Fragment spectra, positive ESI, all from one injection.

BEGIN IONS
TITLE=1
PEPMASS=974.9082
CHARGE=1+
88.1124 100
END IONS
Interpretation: Ion formula C62H120NO6+; adduct and structure open. Likely class: Glycerolipids. Confidence 0.92. Elutes at 17.8 min. Energy setting: 25.

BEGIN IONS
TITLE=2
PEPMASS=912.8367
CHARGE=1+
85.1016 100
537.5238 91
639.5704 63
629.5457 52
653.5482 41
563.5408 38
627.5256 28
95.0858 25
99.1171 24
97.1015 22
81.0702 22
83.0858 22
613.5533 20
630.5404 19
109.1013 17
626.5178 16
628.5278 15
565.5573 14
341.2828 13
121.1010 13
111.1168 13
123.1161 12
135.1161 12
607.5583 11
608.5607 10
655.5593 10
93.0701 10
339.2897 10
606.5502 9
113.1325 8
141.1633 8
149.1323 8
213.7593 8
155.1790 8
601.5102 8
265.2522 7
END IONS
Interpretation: Likely formula C59H106O5 ([M+NH4]+, ion C59H110NO5+). Likely class: Glycerolipids. Confidence 0.93. Elutes at 17.9 min. Energy setting: 25.
Fragment ions: 81.0702 C6H9+ | 83.0858 C6H11+ | 85.1016 C6H13+ | 93.0701 C7H9+ | 95.0858 C7H11+ | 97.1015 C7H13+ | 99.1171 C7H15+ | 109.1013 C8H13+ | 111.1168 C8H15+ | 113.1325 C8H17+ | 121.1010 C9H13+ | 123.1161 C9H15+ | 135.1161 C10H15+ | 141.1633 C10H21+ | 149.1323 C11H17+ | 155.1790 C11H23+ | 265.2522 C18H33O+ | 339.2897 C21H39O3+ | 537.5238 C35H69O3+ | 563.5408 C37H71O3+ | 565.5573 C37H73O3+ | 608.5607 C38H74NO4+ | 639.5704 C43H75O3+

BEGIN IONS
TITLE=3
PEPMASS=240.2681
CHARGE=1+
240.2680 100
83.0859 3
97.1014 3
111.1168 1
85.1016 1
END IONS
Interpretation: Ion formula C16H34N+; adduct and structure open. Confidence 1.00. Elutes at 17.9 min. Energy setting: 25.
Fragment ions: 83.0859 C6H11+ | 85.1016 C6H13+ | 97.1014 C7H13+ | 111.1168 C8H15+ | 240.2680 precursor

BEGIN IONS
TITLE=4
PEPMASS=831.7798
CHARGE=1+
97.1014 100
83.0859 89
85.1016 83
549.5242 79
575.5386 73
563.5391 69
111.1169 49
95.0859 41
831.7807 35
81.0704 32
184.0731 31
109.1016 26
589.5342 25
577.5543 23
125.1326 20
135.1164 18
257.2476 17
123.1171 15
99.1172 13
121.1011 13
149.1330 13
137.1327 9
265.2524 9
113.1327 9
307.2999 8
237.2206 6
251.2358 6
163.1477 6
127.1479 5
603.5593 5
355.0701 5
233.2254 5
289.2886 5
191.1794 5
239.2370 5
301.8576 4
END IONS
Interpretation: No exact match. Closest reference: TG 50:1 ([M+H]+ 833.7593), shifted by -1.9793 (+CH2 -O). Likely C54H102O5, observed as [M+H]+. The link is tentative. Elutes at 17.9 min. Energy setting: 25.
Fragment ions: 81.0704 C6H9+ | 83.0859 C6H11+ | 85.1016 C6H13+ | 95.0859 C7H11+ | 97.1014 C7H13+ | 109.1016 C8H13+ | 111.1169 C8H15+ | 121.1011 C9H13+ | 123.1171 C9H15+ | 125.1326 C9H17+ | 135.1164 C10H15+ | 137.1327 C10H17+ | 149.1330 C11H17+ | 163.1477 C12H19+ | 239.2370 C16H31O+ | 257.2476 C16H33O2+ | 265.2524 C18H33O+ | 549.5242 C36H69O3+ | 575.5386 C38H71O3+ | 831.7807 precursor

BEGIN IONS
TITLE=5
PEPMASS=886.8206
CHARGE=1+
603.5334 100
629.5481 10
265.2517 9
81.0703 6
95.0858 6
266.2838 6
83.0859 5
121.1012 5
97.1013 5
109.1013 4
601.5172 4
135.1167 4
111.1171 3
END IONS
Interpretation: Best ion formula, uncertain: C57H108NO5+. Elutes at 17.9 min. Energy setting: 25.
Fragment ions: 81.0703 C6H9+ | 83.0859 C6H11+ | 95.0858 C7H11+ | 97.1013 C7H13+ | 109.1013 C8H13+ | 121.1012 C9H13+ | 266.2838 C18H36N+ | 603.5334 C39H71O4+

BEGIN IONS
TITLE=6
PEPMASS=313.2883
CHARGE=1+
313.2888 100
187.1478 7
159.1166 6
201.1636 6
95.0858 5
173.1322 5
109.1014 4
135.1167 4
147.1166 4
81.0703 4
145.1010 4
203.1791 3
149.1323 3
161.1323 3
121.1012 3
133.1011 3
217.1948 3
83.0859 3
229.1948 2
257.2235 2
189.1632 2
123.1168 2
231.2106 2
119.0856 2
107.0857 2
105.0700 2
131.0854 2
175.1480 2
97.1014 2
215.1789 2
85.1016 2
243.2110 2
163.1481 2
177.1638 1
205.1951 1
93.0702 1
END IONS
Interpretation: Ion formula C23H37+; adduct and structure open. Confidence 0.90. Elutes at 17.8 min. Energy setting: 25.
Fragment ions: 81.0703 C6H9+ | 83.0859 C6H11+ | 85.1016 C6H13+ | 93.0702 C7H9+ | 95.0858 C7H11+ | 97.1014 C7H13+ | 105.0700 C8H9+ | 107.0857 C8H11+ | 109.1014 C8H13+ | 119.0856 C9H11+ | 121.1012 C9H13+ | 123.1168 C9H15+ | 131.0854 C10H11+ | 133.1011 C10H13+ | 135.1167 C10H15+ | 145.1010 C11H13+ | 147.1166 C11H15+ | 149.1323 C11H17+ | 159.1166 C12H15+ | 161.1323 C12H17+ | 163.1481 C12H19+ | 173.1322 C13H17+ | 175.1480 C13H19+ | 177.1638 C13H21+ | 187.1478 C14H19+ | 189.1632 C14H21+ | 201.1636 C15H21+ | 203.1791 C15H23+ | 205.1951 C15H25+ | 215.1789 C16H23+ (loss of C7H14) | 217.1948 C16H25+ (loss of C7H12) | 229.1948 C17H25+ (loss of C6H12) | 231.2106 C17H27+ (loss of C6H10) | 243.2110 C18H27+ (loss of C5H10) | 313.2888 precursor

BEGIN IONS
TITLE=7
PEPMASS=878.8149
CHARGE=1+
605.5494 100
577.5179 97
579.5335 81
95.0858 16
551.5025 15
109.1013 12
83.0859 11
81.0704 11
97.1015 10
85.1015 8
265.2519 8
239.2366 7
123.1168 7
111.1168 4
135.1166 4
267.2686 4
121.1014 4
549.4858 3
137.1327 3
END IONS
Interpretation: Level 3: TG 52:1 | C55H104O6 | [M+NH4]+. Elutes at 17.9 min. Energy setting: 25.
Fragment ions: 81.0704 C6H9+ | 83.0859 C6H11+ | 85.1015 C6H13+ | 95.0858 C7H11+ | 97.1015 C7H13+ | 109.1013 C8H13+ | 111.1168 C8H15+ | 123.1168 C9H15+ | 135.1166 C10H15+ | 239.2366 C16H31O+ | 265.2519 C18H33O+ | 267.2686 C18H35O+ | 551.5025 C35H67O4+ | 577.5179 C37H69O4+ | 579.5335 C37H71O4+ | 605.5494 C39H73O4+

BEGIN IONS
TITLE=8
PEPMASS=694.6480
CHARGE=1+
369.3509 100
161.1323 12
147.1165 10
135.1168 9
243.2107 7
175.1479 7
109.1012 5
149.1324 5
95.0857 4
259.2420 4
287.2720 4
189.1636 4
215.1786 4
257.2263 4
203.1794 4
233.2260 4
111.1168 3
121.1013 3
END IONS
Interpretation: Level 3: CE 20:2 | C47H80O2 | [M+NH4]+. Elutes at 17.8 min. Energy setting: 25.
Fragment ions: 95.0857 C7H11+ | 109.1012 C8H13+ | 135.1168 C10H15+ | 147.1165 C11H15+ | 149.1324 C11H17+ | 161.1323 C12H17+ | 175.1479 C13H19+ | 243.2107 C18H27+ | 259.2420 C19H31+ | 369.3509 C27H45+

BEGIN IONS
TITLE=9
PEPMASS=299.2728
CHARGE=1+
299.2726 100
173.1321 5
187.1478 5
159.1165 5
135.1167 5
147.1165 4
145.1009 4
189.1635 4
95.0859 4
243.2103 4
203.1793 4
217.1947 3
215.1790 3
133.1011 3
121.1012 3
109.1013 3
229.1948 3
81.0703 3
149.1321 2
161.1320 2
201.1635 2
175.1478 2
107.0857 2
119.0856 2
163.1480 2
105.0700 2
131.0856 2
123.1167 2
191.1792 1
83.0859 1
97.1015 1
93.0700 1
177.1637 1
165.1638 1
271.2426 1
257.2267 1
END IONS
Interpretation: Ion formula C22H35+; adduct and structure open. Confidence 0.98. Elutes at 17.8 min. Energy setting: 25.
Fragment ions: 81.0703 C6H9+ | 83.0859 C6H11+ | 93.0700 C7H9+ | 95.0859 C7H11+ | 97.1015 C7H13+ | 105.0700 C8H9+ | 107.0857 C8H11+ | 109.1013 C8H13+ | 119.0856 C9H11+ | 121.1012 C9H13+ | 123.1167 C9H15+ | 131.0856 C10H11+ | 133.1011 C10H13+ | 135.1167 C10H15+ | 145.1009 C11H13+ | 147.1165 C11H15+ | 149.1321 C11H17+ | 159.1165 C12H15+ | 161.1320 C12H17+ | 163.1480 C12H19+ | 165.1638 C12H21+ | 173.1321 C13H17+ | 175.1478 C13H19+ | 177.1637 C13H21+ | 187.1478 C14H19+ | 189.1635 C14H21+ | 191.1792 C14H23+ | 201.1635 C15H21+ (loss of C7H14) | 203.1793 C15H23+ (loss of C7H12) | 215.1790 C16H23+ (loss of C6H12) | 217.1947 C16H25+ (loss of C6H10) | 229.1948 C17H25+ (loss of C5H10) | 243.2103 C18H27+ (loss of C4H8) | 257.2267 C19H29+ (loss of C3H6) | 271.2426 C20H31+ (loss of C2H4) | 299.2726 precursor

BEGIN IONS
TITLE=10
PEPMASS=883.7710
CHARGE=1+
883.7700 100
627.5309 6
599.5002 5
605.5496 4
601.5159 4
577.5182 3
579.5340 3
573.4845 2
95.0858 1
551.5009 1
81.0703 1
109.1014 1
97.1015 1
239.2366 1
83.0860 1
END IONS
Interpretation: Likely formula C55H104O6 ([M+Na]+, ion C55H104NaO6+). Likely class: Glycerolipids. Confidence 0.94. Elutes at 17.8 min. Energy setting: 25.
Fragment ions: 81.0703 C6H9+ | 83.0860 C6H11+ | 95.0858 C7H11+ | 97.1015 C7H13+ | 109.1014 C8H13+ | 239.2366 C16H31O+ | 551.5009 C33H68NaO4+ | 573.4845 C35H66NaO4+ | 599.5002 C37H68NaO4+ | 601.5159 C37H70NaO4+ | 627.5309 C39H72NaO4+ | 883.7700 precursor

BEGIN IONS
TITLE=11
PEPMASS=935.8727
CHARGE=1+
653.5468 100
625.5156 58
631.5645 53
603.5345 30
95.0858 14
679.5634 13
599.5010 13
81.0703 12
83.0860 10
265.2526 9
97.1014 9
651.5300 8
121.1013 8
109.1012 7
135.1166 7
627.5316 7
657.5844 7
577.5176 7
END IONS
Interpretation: Ion formula C58H115N2O6+; adduct and structure open. This ion alone may not settle the call. Confidence 0.96. Elutes at 17.9 min. Energy setting: 25.
Fragment ions: 81.0703 C6H9+ | 83.0860 C6H11+ | 95.0858 C7H11+ | 97.1014 C7H13+ | 109.1012 C8H13+ | 121.1013 C9H13+ | 135.1166 C10H15+ | 265.2526 C18H33O+ | 599.5010 C34H67N2O6+ | 625.5156 C36H69N2O6+ | 627.5316 C36H71N2O6+ | 631.5645 C36H75N2O6+ | 653.5468 C38H73N2O6+

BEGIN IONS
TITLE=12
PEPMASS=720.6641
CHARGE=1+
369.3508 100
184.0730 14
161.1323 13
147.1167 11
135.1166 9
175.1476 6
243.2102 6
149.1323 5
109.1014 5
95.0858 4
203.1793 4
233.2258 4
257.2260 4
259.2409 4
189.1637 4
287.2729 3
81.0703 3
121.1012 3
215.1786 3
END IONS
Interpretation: cholesteryl ester; CE 22:3; C49H82O2; [M+NH4]+. Elutes at 17.9 min. Energy setting: 25.
Fragment ions: 95.0858 C7H11+ | 109.1014 C8H13+ | 135.1166 C10H15+ | 147.1167 C11H15+ | 149.1323 C11H17+ | 161.1323 C12H17+ | 175.1476 C13H19+ | 203.1793 C15H23+ | 233.2258 C17H29+ | 243.2102 C18H27+ | 369.3508 C27H45+

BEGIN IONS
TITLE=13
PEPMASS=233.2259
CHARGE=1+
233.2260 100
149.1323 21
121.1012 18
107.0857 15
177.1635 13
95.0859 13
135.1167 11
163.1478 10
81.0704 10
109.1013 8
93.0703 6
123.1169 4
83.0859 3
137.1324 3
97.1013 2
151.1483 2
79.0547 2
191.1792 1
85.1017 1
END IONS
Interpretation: Ion formula C17H29+; adduct and structure open. Confidence 1.00. Elutes at 17.8 min. Energy setting: 25.
Fragment ions: 79.0547 C6H7+ | 81.0704 C6H9+ | 83.0859 C6H11+ | 85.1017 C6H13+ | 93.0703 C7H9+ | 95.0859 C7H11+ | 97.1013 C7H13+ | 107.0857 C8H11+ | 109.1013 C8H13+ | 121.1012 C9H13+ | 123.1169 C9H15+ | 135.1167 C10H15+ (loss of C7H14) | 137.1324 C10H17+ (loss of C7H12) | 149.1323 C11H17+ (loss of C6H12) | 151.1483 C11H19+ (loss of C6H10) | 163.1478 C12H19+ (loss of C5H10) | 177.1635 C13H21+ (loss of C4H8) | 191.1792 C14H23+ (loss of C3H6) | 233.2260 precursor

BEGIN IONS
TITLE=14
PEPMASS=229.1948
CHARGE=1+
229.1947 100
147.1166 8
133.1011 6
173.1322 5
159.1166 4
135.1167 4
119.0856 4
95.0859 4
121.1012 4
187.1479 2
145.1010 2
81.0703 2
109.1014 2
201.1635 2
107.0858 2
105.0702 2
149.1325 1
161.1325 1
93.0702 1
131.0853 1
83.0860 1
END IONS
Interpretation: Ion formula C17H25+; adduct and structure open. Confidence 0.99. Elutes at 17.8 min. Energy setting: 25.
Fragment ions: 81.0703 C6H9+ | 83.0860 C6H11+ | 93.0702 C7H9+ | 95.0859 C7H11+ | 105.0702 C8H9+ | 107.0858 C8H11+ | 109.1014 C8H13+ | 119.0856 C9H11+ | 121.1012 C9H13+ | 131.0853 C10H11+ (loss of C7H14) | 133.1011 C10H13+ (loss of C7H12) | 135.1167 C10H15+ (loss of C7H10) | 145.1010 C11H13+ (loss of C6H12) | 147.1166 C11H15+ (loss of C6H10) | 149.1325 C11H17+ (loss of C6H8) | 159.1166 C12H15+ (loss of C5H10) | 161.1325 C12H17+ (loss of C5H8) | 173.1322 C13H17+ (loss of C4H8) | 187.1479 C14H19+ (loss of C3H6) | 201.1635 C15H21+ (loss of C2H4) | 229.1947 precursor

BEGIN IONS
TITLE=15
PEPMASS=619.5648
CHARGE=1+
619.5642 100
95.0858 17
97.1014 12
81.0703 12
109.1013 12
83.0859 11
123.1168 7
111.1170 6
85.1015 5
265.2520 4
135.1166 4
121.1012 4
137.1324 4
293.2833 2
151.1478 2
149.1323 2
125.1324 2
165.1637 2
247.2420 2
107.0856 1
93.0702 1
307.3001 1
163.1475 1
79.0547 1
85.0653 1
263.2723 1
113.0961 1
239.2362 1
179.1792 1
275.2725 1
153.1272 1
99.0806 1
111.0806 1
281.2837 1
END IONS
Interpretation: Ion formula C40H75O4+; adduct and structure open. Likely class: Glycerolipids. Confidence 0.92. Elutes at 17.9 min. Energy setting: 25.
Fragment ions: 79.0547 C6H7+ | 81.0703 C6H9+ | 83.0859 C6H11+ | 85.0653 C5H9O+ | 85.1015 C6H13+ | 93.0702 C7H9+ | 95.0858 C7H11+ | 97.1014 C7H13+ | 107.0856 C8H11+ | 109.1013 C8H13+ | 111.1170 C8H15+ | 113.0961 C7H13O+ | 121.1012 C9H13+ | 123.1168 C9H15+ | 125.1324 C9H17+ | 135.1166 C10H15+ | 137.1324 C10H17+ | 149.1323 C11H17+ | 151.1478 C11H19+ | 163.1475 C12H19+ | 165.1637 C12H21+ | 247.2420 C18H31+ | 265.2520 C18H33O+ | 293.2833 C20H37O+ | 307.3001 C21H39O+ | 619.5642 precursor

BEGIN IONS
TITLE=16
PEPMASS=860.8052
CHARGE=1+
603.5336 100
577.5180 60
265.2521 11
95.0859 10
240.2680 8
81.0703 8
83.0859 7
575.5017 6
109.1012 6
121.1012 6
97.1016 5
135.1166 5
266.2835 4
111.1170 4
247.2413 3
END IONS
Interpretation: Likely formula C55H102O5 ([M+NH4]+, ion C55H106NO5+). Likely class: Glycerolipids. Confidence 0.98. Elutes at 17.9 min. Energy setting: 25.
Fragment ions: 81.0703 C6H9+ | 83.0859 C6H11+ | 95.0859 C7H11+ | 97.1016 C7H13+ | 109.1012 C8H13+ | 121.1012 C9H13+ | 135.1166 C10H15+ | 240.2680 C16H34N+ | 265.2521 C18H33O+ | 577.5180 C37H69O4+ | 603.5336 C39H71O4+

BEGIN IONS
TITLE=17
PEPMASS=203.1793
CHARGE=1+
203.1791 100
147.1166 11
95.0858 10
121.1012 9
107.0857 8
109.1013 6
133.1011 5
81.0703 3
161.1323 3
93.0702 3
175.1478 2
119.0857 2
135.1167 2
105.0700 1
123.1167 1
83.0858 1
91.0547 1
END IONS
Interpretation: Ion formula C15H23+; adduct and structure open. Confidence 1.00. Elutes at 17.8 min. Energy setting: 25.
Fragment ions: 81.0703 C6H9+ | 83.0858 C6H11+ | 91.0547 C7H7+ | 93.0702 C7H9+ | 95.0858 C7H11+ | 105.0700 C8H9+ (loss of C7H14) | 107.0857 C8H11+ (loss of C7H12) | 109.1013 C8H13+ (loss of C7H10) | 119.0857 C9H11+ (loss of C6H12) | 121.1012 C9H13+ (loss of C6H10) | 123.1167 C9H15+ (loss of C6H8) | 133.1011 C10H13+ (loss of C5H10) | 135.1167 C10H15+ (loss of C5H8) | 147.1166 C11H15+ (loss of C4H8) | 161.1323 C12H17+ (loss of C3H6) | 175.1478 C13H19+ (loss of C2H4) | 203.1791 precursor

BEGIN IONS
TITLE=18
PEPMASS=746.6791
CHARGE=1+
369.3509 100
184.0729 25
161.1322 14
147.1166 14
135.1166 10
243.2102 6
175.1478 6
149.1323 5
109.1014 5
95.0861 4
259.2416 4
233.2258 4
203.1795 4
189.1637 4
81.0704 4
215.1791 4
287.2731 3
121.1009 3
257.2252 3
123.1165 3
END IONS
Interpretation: cholesteryl ester; CE 24:4; C51H84O2; [M+NH4]+. Elutes at 17.9 min. Energy setting: 25.
Fragment ions: 95.0861 C7H11+ | 109.1014 C8H13+ | 135.1166 C10H15+ | 147.1166 C11H15+ | 149.1323 C11H17+ | 161.1322 C12H17+ | 175.1478 C13H19+ | 203.1795 C15H23+ | 233.2258 C17H29+ | 243.2102 C18H27+ | 259.2416 C19H31+ | 369.3509 C27H45+

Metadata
Sample origin: Homo sapiens
Instrument: ABI Sciex 6600 TripleTOF
Study design: Untargeted metabolomics of wild-type and circLARP2-deficient (CRISPR knockout) PLC hepatocellular carcinoma cells. The study asks how loss of this circular RNA changes cellular metabolism and lipid content.
Strain: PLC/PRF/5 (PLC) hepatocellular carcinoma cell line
Genotype: wild type
Material: Cultured cells
Sample: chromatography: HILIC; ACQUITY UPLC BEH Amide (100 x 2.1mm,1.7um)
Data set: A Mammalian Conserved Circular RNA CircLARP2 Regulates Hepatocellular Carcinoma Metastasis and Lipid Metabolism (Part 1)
